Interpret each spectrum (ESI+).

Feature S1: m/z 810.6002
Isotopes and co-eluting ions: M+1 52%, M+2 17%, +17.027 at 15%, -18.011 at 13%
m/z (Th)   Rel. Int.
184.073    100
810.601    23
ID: Likely formula C46H84NO8P ([M+H]+, ion C46H85NO8P+). Class: Glycerophospholipids. Retention time: 7.4 min. Collision energy 23.
Peak formulas, by exact mass: 184.073: C5H15NO4P+ | 810.601: C46H85NO8P+ (precursor)

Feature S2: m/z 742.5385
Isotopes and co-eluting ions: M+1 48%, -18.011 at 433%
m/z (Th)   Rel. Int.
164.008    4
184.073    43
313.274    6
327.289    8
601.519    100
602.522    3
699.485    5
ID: The ion is C41H77NO8P+. Class: Glycerophospholipids. Retention time: 7.5 min. Collision energy 23.
Peak formulas, by exact mass: 184.073: C5H15NO4P+ | 313.274: C19H37O3+ | 327.289: C20H39O3+ | 601.519: C39H69O4+

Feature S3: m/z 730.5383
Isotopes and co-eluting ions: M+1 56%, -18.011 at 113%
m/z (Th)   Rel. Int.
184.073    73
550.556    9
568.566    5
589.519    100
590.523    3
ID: The ion is C40H77NO8P+. Class: Glycerophospholipids. Retention time: 7.5 min. Collision energy 23.
Peak formulas, by exact mass: 184.073: C5H15NO4P+ | 550.556: C36H72NO2+ | 568.566: C36H74NO3+ | 589.519: C38H69O4+

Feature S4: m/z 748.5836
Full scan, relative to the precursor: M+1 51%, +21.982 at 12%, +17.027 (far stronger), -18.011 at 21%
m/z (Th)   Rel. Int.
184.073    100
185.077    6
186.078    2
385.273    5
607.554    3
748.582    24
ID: phosphatidylcholine; PC 33:0; C41H82NO8P; [M+H]+. Retention time: 7.5 min. Collision energy 23.
Peak formulas, by exact mass: 184.073: C5H15NO4P+ | 385.273: C25H37O3+ | 748.582: C41H83NO8P+ (precursor)

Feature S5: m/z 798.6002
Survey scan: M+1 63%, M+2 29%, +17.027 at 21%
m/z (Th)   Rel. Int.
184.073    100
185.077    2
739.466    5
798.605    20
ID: The ion is C45H85NO8P+. Class: Glycerophospholipids. Retention time: 7.5 min. Collision energy 23.
Peak formulas, by exact mass: 184.073: C5H15NO4P+ | 798.605: C45H85NO8P+ (precursor)

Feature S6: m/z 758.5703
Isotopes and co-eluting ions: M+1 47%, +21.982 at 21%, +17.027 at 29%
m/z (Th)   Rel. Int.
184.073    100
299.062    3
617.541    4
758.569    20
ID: PC 34:2, C42H80NO8P, [M+H]+; phosphatidylcholine by its class-specific fragments. Sum composition; the individual chains are not resolved. Retention time: 7.6 min. Collision energy 23.
Peak formulas, by exact mass: 184.073: C5H15NO4P+ | 758.569: C42H81NO8P+ (precursor)

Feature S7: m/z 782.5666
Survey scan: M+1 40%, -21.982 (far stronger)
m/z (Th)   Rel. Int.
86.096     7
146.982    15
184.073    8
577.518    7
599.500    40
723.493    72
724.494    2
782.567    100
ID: [M+Na]+ of PC 34:1, C42H82NO8P. Retention time: 7.6 min. Collision energy 23.
Peak formulas, by exact mass: 86.096: C5H12N+ | 146.982: C2H5NaO4P+ | 577.518: C37H69O4+ | 599.500: C37H68NaO4+ | 723.493: C39H73NaO8P+ (loss of C3H9N) | 782.567: C42H82NNaO8P+ (precursor)

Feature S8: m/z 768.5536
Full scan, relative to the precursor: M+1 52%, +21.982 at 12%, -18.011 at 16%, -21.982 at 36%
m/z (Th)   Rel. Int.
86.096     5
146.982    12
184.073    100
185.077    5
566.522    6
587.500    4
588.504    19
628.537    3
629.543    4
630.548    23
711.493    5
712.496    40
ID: Likely formula C43H78NO8P ([M+H]+, ion C43H79NO8P+). Class: Glycerophospholipids. Retention time: 7.7 min. Collision energy 23.
Peak formulas, by exact mass: 86.096: C5H12N+ | 184.073: C5H15NO4P+

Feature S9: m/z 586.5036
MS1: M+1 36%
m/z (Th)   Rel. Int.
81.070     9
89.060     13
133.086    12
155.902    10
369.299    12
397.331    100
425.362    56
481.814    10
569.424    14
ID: Ion formula probably C34H68NO6+. Retention time: 7.7 min. Collision energy 23.
Peak formulas, by exact mass: 81.070: C6H9+ | 369.299: C22H41O4+ | 397.331: C24H45O4+ | 425.362: C26H49O4+

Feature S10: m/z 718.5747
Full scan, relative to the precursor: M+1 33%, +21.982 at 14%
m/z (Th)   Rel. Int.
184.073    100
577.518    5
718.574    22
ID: [M+H]+ of PC O-32:1, C40H80NO7P. Retention time: 7.7 min. Collision energy 23.
Peak formulas, by exact mass: 184.073: C5H15NO4P+ | 577.518: C37H69O4+ | 718.574: C40H81NO7P+ (precursor)

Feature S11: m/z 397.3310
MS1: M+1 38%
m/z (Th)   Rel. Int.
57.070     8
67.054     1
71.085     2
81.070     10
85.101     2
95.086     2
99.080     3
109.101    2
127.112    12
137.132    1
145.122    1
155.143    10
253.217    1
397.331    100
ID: The ion is C24H45O4+. Class: Fatty Acyls. Retention time: 7.8 min. Collision energy 23.
Peak formulas, by exact mass: 57.070: C4H9+ | 67.054: C5H7+ | 71.085: C5H11+ | 81.070: C6H9+ | 85.101: C6H13+ | 95.086: C7H11+ | 99.080: C6H11O+ | 109.101: C8H13+ | 127.112: C8H15O+ | 137.132: C10H17+ | 145.122: C8H17O2+ | 155.143: C10H19O+ | 253.217: C16H29O2+ | 397.331: C24H45O4+ (precursor)

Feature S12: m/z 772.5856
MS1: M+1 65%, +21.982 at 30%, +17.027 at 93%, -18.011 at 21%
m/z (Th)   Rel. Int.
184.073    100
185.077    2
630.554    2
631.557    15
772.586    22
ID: The ion is C43H83NO8P+. Class: Glycerophospholipids. Retention time: 7.8 min. Collision energy 23.
Peak formulas, by exact mass: 184.073: C5H15NO4P+ | 772.586: C43H83NO8P+ (precursor)

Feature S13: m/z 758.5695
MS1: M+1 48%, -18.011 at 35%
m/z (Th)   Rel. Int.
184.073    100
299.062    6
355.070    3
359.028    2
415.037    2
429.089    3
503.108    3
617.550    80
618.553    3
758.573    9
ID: The ion is C42H81NO8P+. Class: Glycerophospholipids. Retention time: 7.9 min. Collision energy 23.
Peak formulas, by exact mass: 184.073: C5H15NO4P+ | 617.550: C40H73O4+ | 758.573: C42H81NO8P+ (precursor)

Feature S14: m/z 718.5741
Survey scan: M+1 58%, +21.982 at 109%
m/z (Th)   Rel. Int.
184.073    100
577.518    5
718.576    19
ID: [M+H]+ of PC O-32:1, C40H80NO7P. Retention time: 7.9 min. Collision energy 23.
Peak formulas, by exact mass: 184.073: C5H15NO4P+ | 577.518: C37H69O4+ | 718.576: C40H81NO7P+ (precursor)

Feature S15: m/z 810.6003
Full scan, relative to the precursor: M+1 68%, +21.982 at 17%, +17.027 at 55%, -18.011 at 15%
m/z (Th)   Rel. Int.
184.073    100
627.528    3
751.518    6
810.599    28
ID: Lipid: PC 38:4 (C46H84NO8P, [M+H]+). Retention time: 7.9 min. Collision energy 23.
Peak formulas, by exact mass: 184.073: C5H15NO4P+ | 810.599: C46H85NO8P+ (precursor)

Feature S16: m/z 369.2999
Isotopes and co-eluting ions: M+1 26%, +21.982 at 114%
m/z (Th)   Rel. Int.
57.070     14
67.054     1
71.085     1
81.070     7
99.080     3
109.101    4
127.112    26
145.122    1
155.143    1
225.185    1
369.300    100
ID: The ion is C22H41O4+. Class: Fatty Acyls. Retention time: 7.9 min. Collision energy 23.
Peak formulas, by exact mass: 57.070: C4H9+ | 81.070: C6H9+ | 99.080: C6H11O+ | 109.101: C8H13+ | 127.112: C8H15O+ | 145.122: C8H17O2+ | 155.143: C10H19O+ | 225.185: C14H25O2+ | 369.300: C22H41O4+ (precursor)

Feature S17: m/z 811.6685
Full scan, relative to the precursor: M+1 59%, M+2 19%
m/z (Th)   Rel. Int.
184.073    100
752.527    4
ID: Fragments are those of a sphingomyelin. Mass fits SM 42:3;O2, C47H91N2O6P, as [M+H]+. Retention time: 7.9 min. Collision energy 23.
Peak formulas, by exact mass: 184.073: C5H15NO4P+

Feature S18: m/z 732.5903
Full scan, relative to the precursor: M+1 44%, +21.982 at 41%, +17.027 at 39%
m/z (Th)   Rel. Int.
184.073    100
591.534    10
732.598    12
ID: [M+H]+ of PC O-33:1, C41H82NO7P. Retention time: 8.0 min. Collision energy 23.
Peak formulas, by exact mass: 184.073: C5H15NO4P+ | 591.534: C38H71O4+ | 732.598: C41H83NO7P+ (precursor)

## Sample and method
Source: Homo sapiens
Instrument: Thermo Orbitrap Exploris 240
Preparation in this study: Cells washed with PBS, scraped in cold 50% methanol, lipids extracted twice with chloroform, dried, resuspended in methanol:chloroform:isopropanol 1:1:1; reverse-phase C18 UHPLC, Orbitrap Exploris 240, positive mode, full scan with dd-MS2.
Run details: material: cultured fibroblast cells; treatment: mock infection; strain: HFF-hTERT fibroblasts; time: 24 hours post infection; infection status: Uninfected
Data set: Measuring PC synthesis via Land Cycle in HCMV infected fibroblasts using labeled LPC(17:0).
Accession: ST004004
